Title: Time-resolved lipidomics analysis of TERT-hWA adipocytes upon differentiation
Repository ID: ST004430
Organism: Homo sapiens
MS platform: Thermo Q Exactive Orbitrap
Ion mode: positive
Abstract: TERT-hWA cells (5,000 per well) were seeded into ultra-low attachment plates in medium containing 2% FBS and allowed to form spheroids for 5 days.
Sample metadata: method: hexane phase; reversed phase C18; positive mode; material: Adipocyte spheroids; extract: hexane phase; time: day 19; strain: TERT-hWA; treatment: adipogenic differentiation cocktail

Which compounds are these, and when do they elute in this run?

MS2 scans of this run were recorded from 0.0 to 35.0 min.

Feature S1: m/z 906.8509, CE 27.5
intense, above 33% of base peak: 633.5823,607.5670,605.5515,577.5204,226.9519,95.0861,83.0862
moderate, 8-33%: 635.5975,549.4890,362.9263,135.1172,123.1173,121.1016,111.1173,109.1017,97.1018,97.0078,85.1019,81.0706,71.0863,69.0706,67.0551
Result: [M+NH4]+ of TG 54:1, C57H108O6 (rule-based lipid annotation). RT 23.54 min.
Annotated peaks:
  67.0551 C5H7+
  69.0706 C5H9+
  71.0863 C5H11+
  81.0706 C6H9+
  83.0862 C6H11+
  85.1019 C6H13+
  95.0861 C7H11+
  97.1018 C7H13+
  109.1017 C8H13+
  111.1173 C8H15+
  121.1016 C9H13+
  123.1173 C9H15+
  135.1172 C10H15+
  549.4890 C35H65O4+
  577.5204 C37H69O4+
  605.5515 C39H73O4+
  607.5670 C39H75O4+
  633.5823 C41H77O4+
  635.5975 C41H79O4+

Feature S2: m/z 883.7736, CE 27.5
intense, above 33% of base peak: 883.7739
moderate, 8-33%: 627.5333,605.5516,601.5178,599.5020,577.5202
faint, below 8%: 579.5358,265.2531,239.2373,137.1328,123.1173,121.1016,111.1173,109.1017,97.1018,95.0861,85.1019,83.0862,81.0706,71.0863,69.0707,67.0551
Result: Likely formula C55H104O6 ([M+Na]+, ion C55H104NaO6+). Likely class: Glycerolipids. (p = 0.93). RT 22.57 min.
Annotated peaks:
  67.0551 C5H7+
  69.0707 C5H9+
  71.0863 C5H11+
  81.0706 C6H9+
  83.0862 C6H11+
  85.1019 C6H13+
  95.0861 C7H11+
  97.1018 C7H13+
  109.1017 C8H13+
  111.1173 C8H15+
  121.1016 C9H13+
  123.1173 C9H15+
  137.1328 C10H17+
  239.2373 C16H31O+
  265.2531 C18H33O+
  599.5020 C37H68NaO4+
  601.5178 C37H70NaO4+
  627.5333 C39H72NaO4+
  883.7739 C55H104NaO6+ precursor

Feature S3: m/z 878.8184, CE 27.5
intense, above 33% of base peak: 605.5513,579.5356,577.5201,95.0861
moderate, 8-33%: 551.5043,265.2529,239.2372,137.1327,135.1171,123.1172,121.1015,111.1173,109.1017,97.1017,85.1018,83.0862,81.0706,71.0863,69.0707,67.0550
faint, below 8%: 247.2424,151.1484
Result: triacylglycerol; TG 52:1; C55H104O6; [M+NH4]+. RT 22.52 min.
Annotated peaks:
  67.0550 C5H7+
  69.0707 C5H9+
  71.0863 C5H11+
  81.0706 C6H9+
  83.0862 C6H11+
  85.1018 C6H13+
  95.0861 C7H11+
  97.1017 C7H13+
  109.1017 C8H13+
  111.1173 C8H15+
  121.1015 C9H13+
  123.1172 C9H15+
  135.1171 C10H15+
  137.1327 C10H17+
  151.1484 C11H19+
  239.2372 C16H31O+
  247.2424 C18H31+
  265.2529 C18H33O+
  551.5043 C35H67O4+
  577.5201 C37H69O4+
  579.5356 C37H71O4+
  605.5513 C39H73O4+

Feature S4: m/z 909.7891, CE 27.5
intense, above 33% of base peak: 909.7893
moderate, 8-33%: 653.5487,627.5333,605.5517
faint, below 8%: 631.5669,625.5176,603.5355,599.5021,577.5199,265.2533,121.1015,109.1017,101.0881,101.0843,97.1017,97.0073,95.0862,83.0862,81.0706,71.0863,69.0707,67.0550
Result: Likely formula C57H106O6 ([M+Na]+, ion C57H106NaO6+). Likely class: Glycerolipids. (p = 0.93). RT 22.35 min.
Annotated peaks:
  67.0550 C5H7+
  69.0707 C5H9+
  71.0863 C5H11+
  81.0706 C6H9+
  83.0862 C6H11+
  95.0862 C7H11+
  97.1017 C7H13+
  109.1017 C8H13+
  121.1015 C9H13+
  265.2533 C18H33O+
  599.5021 C37H68NaO4+
  625.5176 C39H70NaO4+
  627.5333 C39H72NaO4+
  653.5487 C41H74NaO4+
  909.7893 C57H106NaO6+ precursor

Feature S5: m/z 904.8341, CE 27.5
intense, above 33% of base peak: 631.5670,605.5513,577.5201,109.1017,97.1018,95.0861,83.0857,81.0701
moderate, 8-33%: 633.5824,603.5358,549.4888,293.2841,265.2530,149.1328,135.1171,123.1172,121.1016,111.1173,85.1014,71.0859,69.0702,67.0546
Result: Lipid: TG 54:2 (C57H106O6, [M+NH4]+). RT 22.30 min.
Annotated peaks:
  67.0546 C5H7+
  69.0702 C5H9+
  71.0859 C5H11+
  81.0701 C6H9+
  83.0857 C6H11+
  85.1014 C6H13+
  95.0861 C7H11+
  97.1018 C7H13+
  109.1017 C8H13+
  111.1173 C8H15+
  121.1016 C9H13+
  123.1172 C9H15+
  135.1171 C10H15+
  149.1328 C11H17+
  265.2530 C18H33O+
  293.2841 C20H37O+
  549.4888 C35H65O4+
  577.5201 C37H69O4+
  603.5358 C39H71O4+
  605.5513 C39H73O4+
  631.5670 C41H75O4+
  633.5824 C41H77O4+

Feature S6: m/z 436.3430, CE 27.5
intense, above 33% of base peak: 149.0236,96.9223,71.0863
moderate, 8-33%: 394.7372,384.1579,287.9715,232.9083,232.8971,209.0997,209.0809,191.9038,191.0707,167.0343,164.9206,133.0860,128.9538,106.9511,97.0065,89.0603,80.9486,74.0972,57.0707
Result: Ion formula C26H46NO4+; adduct and structure open. Likely class: Benzene and substituted derivatives. (p = 1.00). RT 23.09 min.
Annotated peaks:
  57.0707 C4H9+
  71.0863 C5H11+
  149.0236 C8H5O3+
  167.0343 C8H7O4+
  191.0707 C11H11O3+
  209.0809 C11H13O4+

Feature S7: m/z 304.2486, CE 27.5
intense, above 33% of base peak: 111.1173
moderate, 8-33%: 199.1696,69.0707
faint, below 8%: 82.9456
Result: Ion formula C16H34NO4+; adduct and structure open. Likely class: Carboxylic acids and derivatives. (p = 1.00). RT 25.90 min.
Annotated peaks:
  69.0707 C5H9+
  111.1173 C8H15+
  199.1696 C12H23O2+

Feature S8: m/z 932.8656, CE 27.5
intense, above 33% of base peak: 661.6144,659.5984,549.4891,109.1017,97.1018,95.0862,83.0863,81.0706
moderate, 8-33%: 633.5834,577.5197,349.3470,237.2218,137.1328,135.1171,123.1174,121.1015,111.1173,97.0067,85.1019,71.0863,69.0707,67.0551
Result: triacylglycerol; TG 56:2; C59H110O6; [M+NH4]+. RT 23.09 min.
Annotated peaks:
  67.0551 C5H7+
  69.0707 C5H9+
  71.0863 C5H11+
  81.0706 C6H9+
  83.0863 C6H11+
  85.1019 C6H13+
  95.0862 C7H11+
  97.1018 C7H13+
  109.1017 C8H13+
  111.1173 C8H15+
  121.1015 C9H13+
  123.1174 C9H15+
  135.1171 C10H15+
  137.1328 C10H17+
  237.2218 C16H29O+
  349.3470 C24H45O+
  549.4891 C35H65O4+
  577.5197 C37H69O4+
  633.5834 C41H77O4+
  659.5984 C43H79O4+
  661.6144 C43H81O4+

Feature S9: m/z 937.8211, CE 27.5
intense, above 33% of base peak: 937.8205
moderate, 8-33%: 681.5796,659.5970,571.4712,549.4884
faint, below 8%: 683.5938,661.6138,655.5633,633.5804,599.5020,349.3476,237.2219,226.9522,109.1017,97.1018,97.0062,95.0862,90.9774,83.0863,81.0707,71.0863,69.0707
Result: Likely formula C59H110O6 ([M+Na]+, ion C59H110NaO6+). Likely class: Glycerolipids. (p = 0.94). RT 23.11 min.
Annotated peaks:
  69.0707 C5H9+
  71.0863 C5H11+
  81.0707 C6H9+
  83.0863 C6H11+
  95.0862 C7H11+
  97.1018 C7H13+
  109.1017 C8H13+
  237.2219 C16H29O+
  349.3476 C24H45O+
  571.4712 C35H64NaO4+
  599.5020 C37H68NaO4+
  633.5804 C39H78NaO4+
  659.5970 C41H80NaO4+
  681.5796 C43H78NaO4+
  937.8205 C59H110NaO6+ precursor

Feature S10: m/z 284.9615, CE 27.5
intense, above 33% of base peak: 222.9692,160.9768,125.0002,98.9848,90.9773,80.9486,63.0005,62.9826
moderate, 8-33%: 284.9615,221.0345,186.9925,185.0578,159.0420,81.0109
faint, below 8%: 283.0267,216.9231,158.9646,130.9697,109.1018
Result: C6H12Cl3O4P, seen as [M+H]+; assigned to Tris(2-chloroethyl) phosphate, O=P(OCCCl)(OCCCl)OCCCl. Likely class: Organic phosphoric acids and derivatives. (p = 0.99). RT 25.90 min.
Candidates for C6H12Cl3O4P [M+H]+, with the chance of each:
  Tris(2-chloroethyl) phosphate, O=P(OCCCl)(OCCCl)OCCCl: 0.99
  not listed: 0.01

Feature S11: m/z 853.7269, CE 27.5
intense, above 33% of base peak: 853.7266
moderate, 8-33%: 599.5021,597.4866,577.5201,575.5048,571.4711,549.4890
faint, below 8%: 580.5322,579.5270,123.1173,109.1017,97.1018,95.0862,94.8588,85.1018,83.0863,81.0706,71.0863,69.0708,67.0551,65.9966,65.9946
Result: Likely formula C53H98O6 ([M+Na]+, ion C53H98NaO6+). Likely class: Glycerolipids. (p = 0.94). RT 22.27 min.
Annotated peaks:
  67.0551 C5H7+
  69.0708 C5H9+
  71.0863 C5H11+
  81.0706 C6H9+
  83.0863 C6H11+
  85.1018 C6H13+
  95.0862 C7H11+
  97.1018 C7H13+
  109.1017 C8H13+
  123.1173 C9H15+
  571.4711 C35H64NaO4+
  597.4866 C37H66NaO4+
  599.5021 C37H68NaO4+
  853.7266 C53H98NaO6+ precursor

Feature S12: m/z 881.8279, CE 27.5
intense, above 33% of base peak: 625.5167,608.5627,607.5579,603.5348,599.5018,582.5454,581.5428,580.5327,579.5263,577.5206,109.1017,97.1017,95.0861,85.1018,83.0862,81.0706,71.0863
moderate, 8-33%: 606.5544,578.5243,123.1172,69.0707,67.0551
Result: Ion formula C54H109N2O6+; adduct and structure open. Another ion of the same compound would help confirm this. (p = 0.97). RT 22.61 min.
Annotated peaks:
  67.0551 C5H7+
  69.0707 C5H9+
  71.0863 C5H11+
  81.0706 C6H9+
  83.0862 C6H11+
  85.1018 C6H13+
  95.0861 C7H11+
  97.1017 C7H13+
  109.1017 C8H13+
  123.1172 C9H15+
  580.5327 C36H70NO4+
  599.5018 C34H67N2O6+
  603.5348 C34H71N2O6+
  608.5627 C38H74NO4+

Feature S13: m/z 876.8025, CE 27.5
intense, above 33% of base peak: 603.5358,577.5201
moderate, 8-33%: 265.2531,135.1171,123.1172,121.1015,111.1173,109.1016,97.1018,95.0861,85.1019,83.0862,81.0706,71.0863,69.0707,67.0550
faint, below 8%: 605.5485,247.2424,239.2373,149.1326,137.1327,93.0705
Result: [M+NH4]+ of TG 52:2, C55H102O6 (rule-based lipid annotation). Only the total of carbons and double bonds is known. RT 22.35 min.
Annotated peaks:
  67.0550 C5H7+
  69.0707 C5H9+
  71.0863 C5H11+
  81.0706 C6H9+
  83.0862 C6H11+
  85.1019 C6H13+
  95.0861 C7H11+
  97.1018 C7H13+
  109.1016 C8H13+
  111.1173 C8H15+
  121.1015 C9H13+
  123.1172 C9H15+
  135.1171 C10H15+
  137.1327 C10H17+
  149.1326 C11H17+
  239.2373 C16H31O+
  247.2424 C18H31+
  265.2531 C18H33O+
  577.5201 C37H69O4+
  603.5358 C39H71O4+

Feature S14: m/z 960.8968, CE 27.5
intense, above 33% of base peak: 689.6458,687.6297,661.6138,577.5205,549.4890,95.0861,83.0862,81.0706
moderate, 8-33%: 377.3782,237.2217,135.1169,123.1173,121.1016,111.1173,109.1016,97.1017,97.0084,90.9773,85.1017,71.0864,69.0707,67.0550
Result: Lipid: TG 58:2 (C61H114O6, [M+NH4]+). Sum composition; the individual chains are not resolved. RT 24.00 min.
Annotated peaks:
  67.0550 C5H7+
  69.0707 C5H9+
  71.0864 C5H11+
  81.0706 C6H9+
  83.0862 C6H11+
  85.1017 C6H13+
  95.0861 C7H11+
  97.1017 C7H13+
  109.1016 C8H13+
  111.1173 C8H15+
  121.1016 C9H13+
  123.1173 C9H15+
  135.1169 C10H15+
  237.2217 C16H29O+
  377.3782 C26H49O+
  549.4890 C35H65O4+
  577.5205 C37H69O4+
  661.6138 C43H81O4+
  687.6297 C45H83O4+
  689.6458 C45H85O4+

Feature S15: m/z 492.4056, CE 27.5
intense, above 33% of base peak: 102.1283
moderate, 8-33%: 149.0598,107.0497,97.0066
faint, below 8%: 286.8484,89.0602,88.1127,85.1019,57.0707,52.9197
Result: Ion formula probably C30H54NO4+. (p = 0.88). RT 24.19 min.
Annotated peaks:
  85.1019 C6H13+
  107.0497 C7H7O+
  149.0598 C9H9O2+

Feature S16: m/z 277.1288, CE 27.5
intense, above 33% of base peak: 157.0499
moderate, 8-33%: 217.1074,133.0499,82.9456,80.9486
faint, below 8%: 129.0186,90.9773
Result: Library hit: Triethyl citrate; C12H20O7; [M+H]+; CCOC(=O)CC(O)(CC(=O)OCC)C(=O)OCC. Class: Organic acids and derivatives > Carboxylic acids and derivatives. RT 23.46 min.
Annotated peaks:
  129.0186 C5H5O4+
  133.0499 C5H9O4+
  157.0499 C7H9O4+
